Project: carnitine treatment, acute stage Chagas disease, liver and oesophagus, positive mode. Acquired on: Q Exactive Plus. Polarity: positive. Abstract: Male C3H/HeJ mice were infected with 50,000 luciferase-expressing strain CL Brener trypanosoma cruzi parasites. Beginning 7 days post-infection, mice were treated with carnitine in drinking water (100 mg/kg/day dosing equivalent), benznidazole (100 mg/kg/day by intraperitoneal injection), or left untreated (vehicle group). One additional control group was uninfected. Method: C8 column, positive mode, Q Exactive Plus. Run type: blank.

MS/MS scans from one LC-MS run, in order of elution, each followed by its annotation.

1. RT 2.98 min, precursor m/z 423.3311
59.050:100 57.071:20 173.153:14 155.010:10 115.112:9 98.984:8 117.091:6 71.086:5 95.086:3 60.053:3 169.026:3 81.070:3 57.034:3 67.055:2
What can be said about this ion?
Composition C22H47O7+; not identified further. Likely class: Organooxygen compounds.
Possible structures for C22H46O7 [M+H]+ (probability): 0.22 CCCCOCC(C)OCC(C)OCC(C)OCC(C)OCC(C)OCC(C)O; 0.06 CCCCOC(C)COC(C)COC(C)COC(C)COC(C)COC(C)CO; 0.05 CC(C)COC(C)COC(C)COC(C)COC(C)COC(C)COC(C)CO; 0.67 none of these
Peak assignments: 57.071 C4H9+; 59.050 C3H7O+; 71.086 C5H11+; 115.112 C7H15O+; 117.091 C6H13O2+; 173.153 C10H21O2+

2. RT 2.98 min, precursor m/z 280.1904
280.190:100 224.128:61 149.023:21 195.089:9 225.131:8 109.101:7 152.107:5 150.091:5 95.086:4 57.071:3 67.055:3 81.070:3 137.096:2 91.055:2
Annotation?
Composition C16H26NO3+; not identified further.
Peak assignments: 57.071 C4H9+; 67.055 C5H7+; 81.070 C6H9+; 95.086 C7H11+; 109.101 C8H13+; 149.023 C8H5O3+; 150.091 C9H12NO+; 152.107 C9H14NO+; 195.089 C10H13NO3+•; 224.128 C12H18NO3+ loss of C4H8; 280.190 C16H26NO3+ (precursor)

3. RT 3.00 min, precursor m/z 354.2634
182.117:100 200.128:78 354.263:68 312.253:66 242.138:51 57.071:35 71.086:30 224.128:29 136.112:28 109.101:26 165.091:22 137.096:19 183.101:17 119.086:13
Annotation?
Composition C20H36NO4+; not identified further.
Peak assignments: 57.071 C4H9+; 71.086 C5H11+; 109.101 C8H13+; 119.086 C9H11+; 136.112 C9H14N+; 137.096 C9H13O+; 165.091 C10H13O2+; 182.117 C10H16NO2+; 183.101 C10H15O3+; 200.128 C10H18NO3+; 224.128 C12H18NO3+; 242.138 C12H20NO4+; 354.263 C20H36NO4+ (precursor)

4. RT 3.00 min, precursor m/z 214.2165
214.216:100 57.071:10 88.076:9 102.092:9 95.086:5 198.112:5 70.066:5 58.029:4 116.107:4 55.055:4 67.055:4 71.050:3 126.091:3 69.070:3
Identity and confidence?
C13H28NO+; most likely C13H27NO as [M+H]+. No structure assigned.
Possible structures for C13H27NO [M+H]+ (probability): 0.26 N-methyldodecanamide, CCCCCCCCCCCC(=O)NC; 0.12 Tridecanamide, CCCCCCCCCCCCC(N)=O; 0.62 none of these
Peak assignments: 55.055 C4H7+; 57.071 C4H9+; 58.029 C2H4NO+; 67.055 C5H7+; 69.070 C5H9+; 70.066 C4H8N+; 71.050 C4H7O+; 88.076 C4H10NO+; 95.086 C7H11+; 102.092 C5H12NO+; 116.107 C6H14NO+ loss of C7H14; 214.216 C13H28NO+ (precursor)

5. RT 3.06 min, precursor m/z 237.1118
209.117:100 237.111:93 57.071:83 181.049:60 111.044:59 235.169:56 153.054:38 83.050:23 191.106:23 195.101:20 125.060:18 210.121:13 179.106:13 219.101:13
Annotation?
Composition C13H17O4+; not identified further.
Peak assignments: 57.071 C4H9+; 83.050 C5H7O+; 111.044 C6H7O2+; 125.060 C7H9O2+; 153.054 C8H9O3+ loss of C5H8O; 179.106 C11H15O2+ loss of C2H2O2; 181.049 C9H9O4+ loss of C4H8; 191.106 C12H15O2+ loss of CH2O2; 195.101 C11H15O3+ loss of C2H2O; 209.117 C12H17O3+ loss of CO; 237.111 C13H17O4+ (precursor)

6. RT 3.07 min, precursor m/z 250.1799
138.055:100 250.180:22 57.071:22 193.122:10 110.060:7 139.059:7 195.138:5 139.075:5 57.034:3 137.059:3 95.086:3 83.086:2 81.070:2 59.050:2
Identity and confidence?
C15H24NO2+; most likely C15H23NO2 as [M+H]+. No structure assigned.
Peak assignments: 57.071 C4H9+; 110.060 C6H8NO+; 138.055 C7H8NO2+; 139.075 C8H11O2+; 193.122 C12H17O2+ loss of C3H7N; 195.138 C12H19O2+ loss of C3H5N; 250.180 C15H24NO2+ (precursor)

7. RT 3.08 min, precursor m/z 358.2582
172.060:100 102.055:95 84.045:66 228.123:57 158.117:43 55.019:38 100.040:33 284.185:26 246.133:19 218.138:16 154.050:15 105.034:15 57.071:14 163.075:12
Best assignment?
C19H36NO5+; most likely C19H35NO5 as [M+H]+. No structure assigned. Likely class: Carboxylic acids and derivatives.
Peak assignments: 55.019 C3H3O+; 57.071 C4H9+; 84.045 C4H6NO+; 100.040 C4H6NO2+; 102.055 C4H8NO2+; 105.034 C7H5O+; 154.050 C7H8NO3+; 158.117 C8H16NO2+; 163.075 C10H11O2+; 172.060 C7H10NO4+; 218.138 C10H20NO4+; 228.123 C11H18NO4+

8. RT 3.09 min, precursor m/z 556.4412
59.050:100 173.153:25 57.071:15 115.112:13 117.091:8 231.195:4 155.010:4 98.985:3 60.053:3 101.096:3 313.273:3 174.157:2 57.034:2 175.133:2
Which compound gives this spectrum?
C28H62NO9+; most likely C28H58O9 as [M+NH4]+. No structure assigned. Likely class: Organooxygen compounds.
Possible structures for C28H58O9 [M+NH4]+ (probability): 0.49 CCCCOCC(C)OCC(C)OCC(C)OCC(C)OCC(C)OCC(C)OCC(C)OCC(C)O; 0.08 CCCCOC(C)COC(C)COC(C)COC(C)COC(C)COC(C)COC(C)COC(C)CO; 0.43 none of these
Peak assignments: 57.071 C4H9+; 59.050 C3H7O+; 115.112 C7H15O+; 117.091 C6H13O2+; 173.153 C10H21O2+; 231.195 C13H27O3+

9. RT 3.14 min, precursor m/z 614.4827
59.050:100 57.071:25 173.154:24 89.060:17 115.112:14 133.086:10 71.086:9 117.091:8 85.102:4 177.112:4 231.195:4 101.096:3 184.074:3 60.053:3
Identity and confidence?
C31H68NO10+; most likely C31H64O10 as [M+NH4]+. No structure assigned. Likely class: Organooxygen compounds.
Possible structures for C31H64O10 [M+NH4]+ (probability): 0.46 CCCCOCC(C)OCC(C)OCC(C)OCC(C)OCC(C)OCC(C)OCC(C)OCC(C)OCC(C)O; 0.09 CCCCOC(C)COC(C)COC(C)COC(C)COC(C)COC(C)COC(C)COC(C)COC(C)CO; 0.45 none of these
Peak assignments: 57.071 C4H9+; 59.050 C3H7O+; 71.086 C5H11+; 85.102 C6H13+; 89.060 C4H9O2+; 115.112 C7H15O+; 117.091 C6H13O2+; 133.086 C6H13O3+; 173.154 C10H21O2+; 177.112 C8H17O4+

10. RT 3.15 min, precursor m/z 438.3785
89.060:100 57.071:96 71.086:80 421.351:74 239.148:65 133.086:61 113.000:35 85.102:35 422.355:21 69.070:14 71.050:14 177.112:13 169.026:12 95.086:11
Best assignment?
C23H52NO6+; most likely C23H48O6 as [M+NH4]+. No structure assigned. Likely class: Organooxygen compounds.
Possible structures for C23H48O6 [M+NH4]+ (probability): 0.30 2-[2-[2-[2-(2-tridecoxyethoxy)ethoxy]ethoxy]ethoxy]ethanol, CCCCCCCCCCCCCOCCOCCOCCOCCOCCO; 0.70 none of these
Peak assignments: 57.071 C4H9+; 69.070 C5H9+; 71.050 C4H7O+; 71.086 C5H11+; 85.102 C6H13+; 95.086 C7H11+; 239.148 C10H23O6+

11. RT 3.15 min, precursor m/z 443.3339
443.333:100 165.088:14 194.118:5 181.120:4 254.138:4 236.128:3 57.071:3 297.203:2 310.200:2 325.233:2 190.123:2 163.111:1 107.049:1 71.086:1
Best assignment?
C23H48NaO6+; most likely C23H48O6 as [M+Na]+. No structure assigned. Likely class: Organooxygen compounds. Another ion of the same compound would help confirm this.
Peak assignments: 57.071 C4H9+; 71.086 C5H11+; 107.049 C7H7O+; 163.111 C11H15O+; 181.120 C9H18NaO2+; 297.203 C15H30NaO4+; 443.333 C23H48NaO6+ (precursor)

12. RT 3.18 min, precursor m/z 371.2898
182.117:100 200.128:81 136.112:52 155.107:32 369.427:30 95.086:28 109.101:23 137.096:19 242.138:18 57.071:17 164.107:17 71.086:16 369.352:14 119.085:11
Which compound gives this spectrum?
Composition C20H39N2O4+; not identified further. Likely class: Fatty Acyls.
Peak assignments: 57.071 C4H9+; 71.086 C5H11+; 95.086 C7H11+; 109.101 C8H13+; 119.085 C9H11+; 136.112 C9H14N+; 137.096 C9H13O+; 155.107 C9H15O2+; 164.107 C10H14NO+; 182.117 C10H16NO2+; 200.128 C10H18NO3+
